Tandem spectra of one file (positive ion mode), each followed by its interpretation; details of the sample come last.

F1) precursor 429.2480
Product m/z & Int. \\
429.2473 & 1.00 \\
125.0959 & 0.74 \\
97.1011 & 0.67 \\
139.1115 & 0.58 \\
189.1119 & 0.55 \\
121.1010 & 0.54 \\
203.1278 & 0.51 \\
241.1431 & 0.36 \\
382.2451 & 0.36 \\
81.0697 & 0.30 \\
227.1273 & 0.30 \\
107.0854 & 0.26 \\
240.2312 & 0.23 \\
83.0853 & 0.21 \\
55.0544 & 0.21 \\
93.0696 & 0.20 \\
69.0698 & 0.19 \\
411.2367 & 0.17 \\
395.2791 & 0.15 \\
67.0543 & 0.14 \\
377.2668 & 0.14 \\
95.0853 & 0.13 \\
Ion formula C22H37O8+; adduct and structure open. It comes off at 5.1 min.
Peaks: 429.2473: precursor | 411.2367: C22H35O7+ (H2O lost) | 241.1431: C13H21O4+ | 227.1273: C12H19O4+ | 203.1278: C10H19O4+ | 189.1119: C9H17O4+ | 139.1115: C9H15O+ | 125.0959: C8H13O+ | 121.1010: C9H13+ | 107.0854: C8H11+ | 97.1011: C7H13+ | 95.0853: C7H11+ | 93.0696: C7H9+ | 83.0853: C6H11+ | 81.0697: C6H9+ | 69.0698: C5H9+ | 67.0543: C5H7+ | 55.0544: C4H7+

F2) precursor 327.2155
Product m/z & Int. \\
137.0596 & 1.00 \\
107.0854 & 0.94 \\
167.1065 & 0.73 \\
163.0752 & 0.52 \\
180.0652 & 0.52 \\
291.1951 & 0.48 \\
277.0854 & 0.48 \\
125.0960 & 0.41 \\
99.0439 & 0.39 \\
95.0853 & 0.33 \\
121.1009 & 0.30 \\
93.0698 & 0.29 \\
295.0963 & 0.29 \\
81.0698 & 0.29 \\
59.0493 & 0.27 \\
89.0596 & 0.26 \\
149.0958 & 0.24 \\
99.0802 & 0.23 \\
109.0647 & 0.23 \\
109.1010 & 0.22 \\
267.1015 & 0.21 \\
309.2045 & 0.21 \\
C18H31O5+; most likely C18H30O5 as [M+H]+. No structure assigned. It comes off at 4.9 min.
Peaks: 291.1951: C18H27O3+ (2 H2O lost) | 167.1065: C10H15O2+ | 163.0752: C10H11O2+ | 149.0958: C10H13O+ | 137.0596: C8H9O2+ | 125.0960: C8H13O+ | 121.1009: C9H13+ | 109.1010: C8H13+ | 109.0647: C7H9O+ | 107.0854: C8H11+ | 99.0802: C6H11O+ | 99.0439: C5H7O2+ | 95.0853: C7H11+ | 93.0698: C7H9+ | 81.0698: C6H9+ | 59.0493: C3H7O+

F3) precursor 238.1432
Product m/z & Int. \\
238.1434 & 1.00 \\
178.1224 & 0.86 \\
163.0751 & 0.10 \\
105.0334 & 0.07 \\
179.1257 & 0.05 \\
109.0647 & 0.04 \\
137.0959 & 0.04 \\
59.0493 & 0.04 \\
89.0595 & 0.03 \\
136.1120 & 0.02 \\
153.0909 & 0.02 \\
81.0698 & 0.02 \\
Ion formula C13H20NO3+; adduct and structure open. It comes off at 4.8 min.
Peaks: 238.1434: precursor | 178.1224: C11H16NO+ (C2H4O2 lost) | 163.0751: C10H11O2+ (C3H9NO lost) | 137.0959: C9H13O+ | 109.0647: C7H9O+ | 105.0334: C7H5O+ | 59.0493: C3H7O+

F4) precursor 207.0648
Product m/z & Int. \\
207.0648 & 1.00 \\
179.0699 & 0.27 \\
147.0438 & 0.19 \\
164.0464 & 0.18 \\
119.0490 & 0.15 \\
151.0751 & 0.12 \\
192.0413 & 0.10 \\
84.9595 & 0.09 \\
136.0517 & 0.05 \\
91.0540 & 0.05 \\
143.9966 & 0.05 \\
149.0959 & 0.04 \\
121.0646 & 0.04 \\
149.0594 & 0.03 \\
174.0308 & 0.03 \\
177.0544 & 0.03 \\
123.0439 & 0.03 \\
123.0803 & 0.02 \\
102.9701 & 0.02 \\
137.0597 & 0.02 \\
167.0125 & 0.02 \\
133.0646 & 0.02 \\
Ion formula C11H11O4+; adduct and structure open. It comes off at 5.2 min.
Peaks: 207.0648: precursor | 192.0413: C10H8O4+• | 179.0699: C10H11O3+ (CO lost) | 177.0544: C10H9O3+ (CH2O lost) | 174.0308: C10H6O3+• | 164.0464: C9H8O3+• | 151.0751: C9H11O2+ (C2O2 lost) | 149.0594: C9H9O2+ (C2H2O2 lost) | 147.0438: C9H7O2+ (C2H4O2 lost) | 137.0597: C8H9O2+ (C3H2O2 lost) | 136.0517: C8H8O2+• | 133.0646: C9H9O+ (C2H2O3 lost) | 123.0803: C8H11O+ (C3O3 lost) | 123.0439: C7H7O2+ (C4H4O2 lost) | 121.0646: C8H9O+ (C3H2O3 lost) | 119.0490: C8H7O+ (C3H4O3 lost) | 91.0540: C7H7+

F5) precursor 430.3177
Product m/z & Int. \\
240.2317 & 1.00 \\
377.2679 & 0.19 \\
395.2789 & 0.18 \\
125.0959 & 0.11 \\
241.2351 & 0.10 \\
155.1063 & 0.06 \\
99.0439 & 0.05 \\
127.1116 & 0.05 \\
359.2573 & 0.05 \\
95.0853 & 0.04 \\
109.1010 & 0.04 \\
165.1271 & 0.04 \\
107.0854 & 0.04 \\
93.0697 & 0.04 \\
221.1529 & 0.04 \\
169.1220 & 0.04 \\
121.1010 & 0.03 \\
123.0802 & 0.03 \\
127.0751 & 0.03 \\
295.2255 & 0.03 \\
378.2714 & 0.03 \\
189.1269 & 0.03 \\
Ion formula C23H44NO6+; adduct and structure open. It comes off at 5.0 min.
Peaks: 395.2789: C23H39O5+ (H2O + NH3 lost) | 377.2679: C23H37O4+ (2 H2O + NH3 lost) | 359.2573: C23H35O3+ (H9NO3 lost) | 240.2317: C15H30NO+ | 155.1063: C9H15O2+ | 127.1116: C8H15O+ | 125.0959: C8H13O+ | 109.1010: C8H13+ | 99.0439: C5H7O2+ | 95.0853: C7H11+

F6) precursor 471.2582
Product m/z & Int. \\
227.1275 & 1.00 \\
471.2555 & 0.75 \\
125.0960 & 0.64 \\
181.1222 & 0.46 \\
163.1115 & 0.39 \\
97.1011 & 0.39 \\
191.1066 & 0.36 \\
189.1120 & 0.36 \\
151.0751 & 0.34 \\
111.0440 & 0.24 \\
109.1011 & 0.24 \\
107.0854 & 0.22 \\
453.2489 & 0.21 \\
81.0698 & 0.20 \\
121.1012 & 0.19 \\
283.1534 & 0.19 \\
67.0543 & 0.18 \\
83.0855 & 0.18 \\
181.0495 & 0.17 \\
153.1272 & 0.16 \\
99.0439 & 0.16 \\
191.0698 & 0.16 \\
Best ion formula, uncertain: C24H39O9+. It comes off at 4.9 min.
Peaks: 471.2555: precursor | 453.2489: C24H37O8+ (H2O lost) | 283.1534: C15H23O5+ | 227.1275: C12H19O4+ | 191.1066: C12H15O2+ | 191.0698: C11H11O3+ | 189.1120: C9H17O4+ | 181.1222: C11H17O2+ | 181.0495: C9H9O4+ | 163.1115: C11H15O+ | 153.1272: C10H17O+ | 151.0751: C9H11O2+ | 125.0960: C8H13O+ | 121.1012: C9H13+ | 111.0440: C6H7O2+ | 109.1011: C8H13+ | 107.0854: C8H11+ | 99.0439: C5H7O2+ | 97.1011: C7H13+ | 83.0855: C6H11+ | 81.0698: C6H9+ | 67.0543: C5H7+

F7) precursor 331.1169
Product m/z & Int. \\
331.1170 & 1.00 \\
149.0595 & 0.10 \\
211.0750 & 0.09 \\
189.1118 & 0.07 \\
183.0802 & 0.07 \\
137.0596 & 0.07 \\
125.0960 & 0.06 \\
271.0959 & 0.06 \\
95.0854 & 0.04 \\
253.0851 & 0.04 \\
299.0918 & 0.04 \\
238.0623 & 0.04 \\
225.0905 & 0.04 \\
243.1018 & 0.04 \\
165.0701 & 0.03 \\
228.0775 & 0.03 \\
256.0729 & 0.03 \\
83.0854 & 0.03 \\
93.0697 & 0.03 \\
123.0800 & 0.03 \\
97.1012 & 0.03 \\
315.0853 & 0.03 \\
C18H19O6+; most likely C18H18O6 as [M+H]+. No structure assigned. It comes off at 5.3 min.
Possible structures for C18H18O6 [M+H]+ (probability): COc1cc(C(C=O)=Cc2cc(OC)c(O)c(OC)c2)ccc1O (in silico) (8%) | Dehydrodiveratraldehyde, COc1cc(C=O)cc(-c2cc(C=O)cc(OC)c2OC)c1OC (3%) | none of these (89%)
Peaks: 331.1170: precursor | 315.0853: C17H15O6+ (CH4 lost) | 299.0918: C17H15O5+ (CH4O lost) | 271.0959: C16H15O4+ (C2H4O2 lost) | 256.0729: C15H12O4+• | 253.0851: C16H13O3+ (C2H6O3 lost) | 243.1018: C15H15O3+ (C3H4O3 lost) | 238.0623: C15H10O3+• | 228.0775: C14H12O3+• | 225.0905: C15H13O2+ | 211.0750: C14H11O2+ | 183.0802: C13H11O+ | 165.0701: C13H9+ | 149.0595: C9H9O2+ | 137.0596: C8H9O2+ | 125.0960: C8H13O+ | 123.0800: C8H11O+ | 97.1012: C7H13+ | 95.0854: C7H11+ | 93.0697: C7H9+ | 83.0854: C6H11+

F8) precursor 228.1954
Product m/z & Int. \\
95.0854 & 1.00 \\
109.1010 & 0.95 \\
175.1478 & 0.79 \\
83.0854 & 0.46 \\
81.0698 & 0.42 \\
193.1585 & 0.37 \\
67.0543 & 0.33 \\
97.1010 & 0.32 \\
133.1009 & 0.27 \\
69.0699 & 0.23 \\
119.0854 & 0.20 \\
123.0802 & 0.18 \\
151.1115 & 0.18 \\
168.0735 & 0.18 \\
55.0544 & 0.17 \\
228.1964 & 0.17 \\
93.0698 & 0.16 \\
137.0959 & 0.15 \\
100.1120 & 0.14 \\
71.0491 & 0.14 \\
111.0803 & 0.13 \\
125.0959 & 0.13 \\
Ion formula C13H26NO2+; adduct and structure open. It comes off at 5.0 min.
Peaks: 228.1964: precursor | 193.1585: C13H21O+ (H2O + NH3 lost) | 175.1478: C13H19+ (2 H2O + NH3 lost) | 151.1115: C10H15O+ (C3H11NO lost) | 133.1009: C10H13+ (C3H13NO2 lost) | 125.0959: C8H13O+ | 123.0802: C8H11O+ | 119.0854: C9H11+ | 111.0803: C7H11O+ | 109.1010: C8H13+ | 100.1120: C6H14N+ | 97.1010: C7H13+ | 95.0854: C7H11+ | 93.0698: C7H9+ | 83.0854: C6H11+ | 81.0698: C6H9+ | 71.0491: C4H7O+ | 69.0699: C5H9+ | 67.0543: C5H7+ | 55.0544: C4H7+

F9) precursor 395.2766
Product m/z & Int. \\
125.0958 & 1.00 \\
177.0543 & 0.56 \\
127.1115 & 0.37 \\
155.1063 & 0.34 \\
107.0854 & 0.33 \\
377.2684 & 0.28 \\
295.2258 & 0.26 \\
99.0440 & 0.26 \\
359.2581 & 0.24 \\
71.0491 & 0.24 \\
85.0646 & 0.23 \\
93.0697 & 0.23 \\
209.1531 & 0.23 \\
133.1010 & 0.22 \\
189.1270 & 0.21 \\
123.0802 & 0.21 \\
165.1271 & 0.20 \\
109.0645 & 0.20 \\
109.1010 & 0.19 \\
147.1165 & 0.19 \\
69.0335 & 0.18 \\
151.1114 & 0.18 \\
Ion formula C23H39O5+; adduct and structure open. It comes off at 5.2 min.
Peaks: 377.2684: C23H37O4+ (H2O lost) | 359.2581: C23H35O3+ (2 H2O lost) | 295.2258: C18H31O3+ | 209.1531: C13H21O2+ | 189.1270: C13H17O+ | 177.0543: C10H9O3+ | 165.1271: C11H17O+ | 155.1063: C9H15O2+ | 151.1114: C10H15O+ | 147.1165: C11H15+ | 133.1010: C10H13+ | 127.1115: C8H15O+ | 125.0958: C8H13O+ | 123.0802: C8H11O+ | 109.1010: C8H13+ | 109.0645: C7H9O+ | 107.0854: C8H11+ | 99.0440: C5H7O2+ | 93.0697: C7H9+ | 85.0646: C5H9O+ | 71.0491: C4H7O+ | 69.0335: C4H5O+

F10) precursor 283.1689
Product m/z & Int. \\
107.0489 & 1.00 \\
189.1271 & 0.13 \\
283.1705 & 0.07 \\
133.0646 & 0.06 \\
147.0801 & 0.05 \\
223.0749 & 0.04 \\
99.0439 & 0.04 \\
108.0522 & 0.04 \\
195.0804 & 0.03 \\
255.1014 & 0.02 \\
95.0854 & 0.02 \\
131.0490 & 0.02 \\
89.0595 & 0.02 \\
Ion formula C19H23O2+; adduct and structure open. It comes off at 4.8 min.
Possible structures for C19H24O3 [M+H-H2O]+ (probability): Centrolobol, Oc1ccc(CCCCC(O)CCc2ccc(O)cc2)cc1 (10%) | none of these (90%)
Peaks: 283.1705: precursor | 189.1271: C13H17O+ (C6H6O lost) | 147.0801: C10H11O+ | 133.0646: C9H9O+ | 107.0489: C7H7O+

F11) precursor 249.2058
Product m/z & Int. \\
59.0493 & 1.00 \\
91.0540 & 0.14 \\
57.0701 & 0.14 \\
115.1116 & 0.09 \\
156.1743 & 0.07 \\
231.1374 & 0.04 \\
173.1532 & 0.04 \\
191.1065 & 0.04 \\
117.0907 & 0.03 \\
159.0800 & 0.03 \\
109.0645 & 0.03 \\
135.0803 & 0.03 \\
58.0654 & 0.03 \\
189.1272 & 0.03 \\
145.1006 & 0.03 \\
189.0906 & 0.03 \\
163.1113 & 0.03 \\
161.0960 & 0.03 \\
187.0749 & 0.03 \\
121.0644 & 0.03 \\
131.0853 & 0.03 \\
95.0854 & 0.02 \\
C13H29O4+; most likely C13H28O4 as [M+H]+. No structure assigned. It comes off at 4.9 min.
Peaks: 115.1116: C7H15O+ | 91.0540: C7H7+ | 59.0493: C3H7O+ | 57.0701: C4H9+

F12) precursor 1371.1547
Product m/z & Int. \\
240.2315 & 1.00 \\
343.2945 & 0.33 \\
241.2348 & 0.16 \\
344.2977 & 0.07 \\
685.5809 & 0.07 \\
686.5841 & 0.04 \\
No confident match or formula. It comes off at 5.1 min.

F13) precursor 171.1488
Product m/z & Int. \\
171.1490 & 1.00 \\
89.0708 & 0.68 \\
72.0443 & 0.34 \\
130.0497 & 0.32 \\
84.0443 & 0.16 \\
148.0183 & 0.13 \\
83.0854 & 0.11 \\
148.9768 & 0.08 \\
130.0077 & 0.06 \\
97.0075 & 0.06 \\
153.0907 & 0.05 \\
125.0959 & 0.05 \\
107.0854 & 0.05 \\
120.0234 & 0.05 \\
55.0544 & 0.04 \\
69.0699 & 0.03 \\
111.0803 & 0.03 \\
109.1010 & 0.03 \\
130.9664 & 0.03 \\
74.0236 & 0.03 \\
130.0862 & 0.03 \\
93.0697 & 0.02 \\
C9H19N2O+; most likely C9H18N2O as [M+H]+. No structure assigned. It comes off at 5.3 min.
Possible structures for C9H18N2O [M+H]+ (probability): 3-Cyclohexyl-1,1-dimethylurea, CN(C)C(=O)NC1CCCCC1 (14%) | none of these (86%)
Peaks: 171.1490: precursor | 125.0959: C8H13O+ (CH6N2 lost) | 111.0803: C7H11O+ (C2H8N2 lost) | 109.1010: C8H13+ (CH6N2O lost) | 107.0854: C8H11+ (CH8N2O lost) | 89.0708: C3H9N2O+ (C6H10 lost) | 84.0443: C4H6NO+ (C5H13N lost) | 83.0854: C6H11+ (C3H8N2O lost) | 72.0443: C3H6NO+ (C6H13N lost) | 69.0699: C5H9+ | 55.0544: C4H7+

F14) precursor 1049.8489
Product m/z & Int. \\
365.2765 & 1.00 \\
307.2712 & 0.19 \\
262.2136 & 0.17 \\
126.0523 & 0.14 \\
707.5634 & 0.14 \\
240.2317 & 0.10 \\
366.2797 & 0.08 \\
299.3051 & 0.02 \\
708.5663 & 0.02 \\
Not annotated. It comes off at 5.1 min.

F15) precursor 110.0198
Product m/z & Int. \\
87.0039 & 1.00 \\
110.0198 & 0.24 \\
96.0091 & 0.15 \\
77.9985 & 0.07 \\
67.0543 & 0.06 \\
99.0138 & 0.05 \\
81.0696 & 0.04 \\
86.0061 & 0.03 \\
Not annotated. It comes off at 5.2 min.

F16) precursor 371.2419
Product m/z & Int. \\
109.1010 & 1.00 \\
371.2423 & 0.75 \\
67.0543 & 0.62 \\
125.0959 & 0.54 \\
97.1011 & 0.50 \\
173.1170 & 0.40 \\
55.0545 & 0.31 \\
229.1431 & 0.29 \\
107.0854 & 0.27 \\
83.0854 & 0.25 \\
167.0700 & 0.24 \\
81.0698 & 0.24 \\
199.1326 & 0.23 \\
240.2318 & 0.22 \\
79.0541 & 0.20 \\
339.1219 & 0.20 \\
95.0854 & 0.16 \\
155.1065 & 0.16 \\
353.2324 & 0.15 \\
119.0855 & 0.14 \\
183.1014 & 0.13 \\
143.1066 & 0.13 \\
C20H35O6+; most likely C20H34O6 as [M+H]+. No structure assigned. It comes off at 4.9 min.
Peaks: 371.2423: precursor | 353.2324: C20H33O5+ (H2O lost) | 229.1431: C12H21O4+ | 199.1326: C11H19O3+ | 183.1014: C10H15O3+ | 173.1170: C9H17O3+ | 167.0700: C9H11O3+ | 155.1065: C9H15O2+ | 143.1066: C8H15O2+ | 125.0959: C8H13O+ | 119.0855: C9H11+ | 109.1010: C8H13+ | 107.0854: C8H11+ | 97.1011: C7H13+ | 95.0854: C7H11+ | 83.0854: C6H11+ | 81.0698: C6H9+ | 79.0541: C6H7+ | 67.0543: C5H7+ | 55.0545: C4H7+

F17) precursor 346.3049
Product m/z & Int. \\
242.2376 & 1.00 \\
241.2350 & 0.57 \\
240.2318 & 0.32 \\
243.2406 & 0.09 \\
No confident match or formula. It comes off at 5.1 min.

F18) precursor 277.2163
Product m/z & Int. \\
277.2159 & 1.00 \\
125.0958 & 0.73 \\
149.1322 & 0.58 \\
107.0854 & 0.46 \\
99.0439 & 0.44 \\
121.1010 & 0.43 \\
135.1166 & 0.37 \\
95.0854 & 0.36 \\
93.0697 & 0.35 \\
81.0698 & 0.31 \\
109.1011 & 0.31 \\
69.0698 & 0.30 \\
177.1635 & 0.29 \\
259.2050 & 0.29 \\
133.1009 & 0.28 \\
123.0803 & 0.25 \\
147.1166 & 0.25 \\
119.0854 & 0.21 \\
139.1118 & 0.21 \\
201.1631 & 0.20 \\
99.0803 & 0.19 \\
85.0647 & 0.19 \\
Ion formula C18H29O2+; adduct and structure open. It comes off at 5.2 min.
Peaks: 277.2159: precursor | 259.2050: C18H27O+ (H2O lost) | 201.1631: C15H21+ (C3H8O2 lost) | 177.1635: C13H21+ | 149.1322: C11H17+ | 147.1166: C11H15+ | 139.1118: C9H15O+ | 135.1166: C10H15+ | 133.1009: C10H13+ | 125.0958: C8H13O+ | 123.0803: C8H11O+ | 121.1010: C9H13+ | 119.0854: C9H11+ | 109.1011: C8H13+ | 107.0854: C8H11+ | 99.0803: C6H11O+ | 99.0439: C5H7O2+ | 95.0854: C7H11+ | 93.0697: C7H9+ | 85.0647: C5H9O+ | 81.0698: C6H9+ | 69.0698: C5H9+

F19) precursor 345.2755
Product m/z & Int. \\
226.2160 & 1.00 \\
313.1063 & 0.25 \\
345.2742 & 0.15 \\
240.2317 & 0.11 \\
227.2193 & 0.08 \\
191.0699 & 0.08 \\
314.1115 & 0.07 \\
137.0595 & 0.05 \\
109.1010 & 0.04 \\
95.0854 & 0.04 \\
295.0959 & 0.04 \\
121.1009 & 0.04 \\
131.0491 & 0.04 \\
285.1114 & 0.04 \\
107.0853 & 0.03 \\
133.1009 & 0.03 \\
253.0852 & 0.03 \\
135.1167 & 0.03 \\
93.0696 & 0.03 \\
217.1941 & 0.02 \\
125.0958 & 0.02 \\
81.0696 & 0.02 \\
No confident match or formula. It comes off at 5.0 min.

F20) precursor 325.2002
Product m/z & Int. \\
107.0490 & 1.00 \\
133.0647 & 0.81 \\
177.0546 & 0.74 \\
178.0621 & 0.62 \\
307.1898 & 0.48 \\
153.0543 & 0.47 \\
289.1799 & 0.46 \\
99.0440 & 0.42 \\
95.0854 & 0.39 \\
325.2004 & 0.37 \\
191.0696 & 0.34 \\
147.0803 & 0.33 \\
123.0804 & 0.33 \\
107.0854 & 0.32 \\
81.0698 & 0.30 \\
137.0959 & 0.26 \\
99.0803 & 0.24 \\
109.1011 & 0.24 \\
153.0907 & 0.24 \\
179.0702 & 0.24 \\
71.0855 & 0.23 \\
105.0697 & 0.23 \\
Ion formula C18H29O5+; adduct and structure open. It comes off at 5.0 min.
Peaks: 325.2004: precursor | 307.1898: C18H27O4+ (H2O lost) | 289.1799: C18H25O3+ (2 H2O lost) | 179.0702: C10H11O3+ | 178.0621: C10H10O3+• | 177.0546: C10H9O3+ | 153.0907: C9H13O2+ | 153.0543: C8H9O3+ | 147.0803: C10H11O+ | 137.0959: C9H13O+ | 133.0647: C9H9O+ | 123.0804: C8H11O+ | 109.1011: C8H13+ | 107.0854: C8H11+ | 107.0490: C7H7O+ | 105.0697: C8H9+ | 99.0803: C6H11O+ | 99.0440: C5H7O2+ | 95.0854: C7H11+ | 81.0698: C6H9+ | 71.0855: C5H11+

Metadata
Source given for the study: built environment
Instrument: Q Exactive
Preparation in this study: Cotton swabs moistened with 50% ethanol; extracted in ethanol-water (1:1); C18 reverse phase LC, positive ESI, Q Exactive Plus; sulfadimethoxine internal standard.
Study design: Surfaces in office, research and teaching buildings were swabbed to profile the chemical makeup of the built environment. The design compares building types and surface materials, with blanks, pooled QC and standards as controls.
Sample: extract: 50% ethanol; method: C18 positive ESI Q Exactive Plus; surface location: garbage_can; material: metal surface swab; setting: office building
Project: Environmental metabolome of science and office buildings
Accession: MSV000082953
